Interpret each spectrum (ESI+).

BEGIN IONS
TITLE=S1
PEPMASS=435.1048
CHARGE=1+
229.047 100
230.051 10
247.056 18 C11H12NaO5+
END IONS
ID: The ion is C22H20NaO8+. Estimated probability 0.99. RT 250 s.

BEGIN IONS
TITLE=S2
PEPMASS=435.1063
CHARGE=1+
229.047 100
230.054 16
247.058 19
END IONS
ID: The ion is C22H20NaO8+. Estimated probability 0.99. RT 252 s.

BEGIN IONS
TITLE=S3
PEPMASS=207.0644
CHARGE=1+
123.074 5
138.033 7
146.033 7
149.023 16 C8H5O3+ (loss of C3H6O)
151.074 11 C9H11O2+ (loss of C2O2)
163.034 9
192.041 25
207.064 100 C11H11O4+ (precursor)
END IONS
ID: C11H11O4+; most likely C11H10O4 as [M+H]+. No structure assigned. Class: Coumarins and derivatives. Estimated probability 0.98. RT 256 s.
Possible structures for C11H10O4 [M+H]+ (probability): Citropten, COc1cc(OC)c2ccc(=O)oc2c1, p=0.47 | 5-hydroxy-6-methoxy-3-methylisochromen-1-one, COc1ccc2c(=O)oc(C)cc2c1O, p=0.07 | 5,8-Dimethoxycoumarin, COc1ccc(OC)c2oc(=O)ccc12, p=0.03 | none of these, p=0.43

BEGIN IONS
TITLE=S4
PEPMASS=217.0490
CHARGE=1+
173.059 1 C11H9O2+ (loss of CO2)
174.030 6
202.025 31
203.029 3
217.049 100 C12H9O4+ (precursor)
END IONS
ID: [M+H]+, C12H8O4, c1coc2cc3oc(=O)ccc3c(OC)c12, Bergapten [level 2] Isomers are not excluded. Compound class: Phenylpropanoids and polyketides / Coumarins and derivatives. RT 261 s.

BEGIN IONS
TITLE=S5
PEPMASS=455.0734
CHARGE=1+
239.030 100 C12H8NaO4+
240.030 12
241.037 6
257.040 15
263.039 6
353.048 7
END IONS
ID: The ion is C24H16NaO8+. Class: Coumarins and derivatives. Estimated probability 0.99. RT 262 s.

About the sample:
Organism or sample type: Citrus medica
Acquired on: maXis 4G
This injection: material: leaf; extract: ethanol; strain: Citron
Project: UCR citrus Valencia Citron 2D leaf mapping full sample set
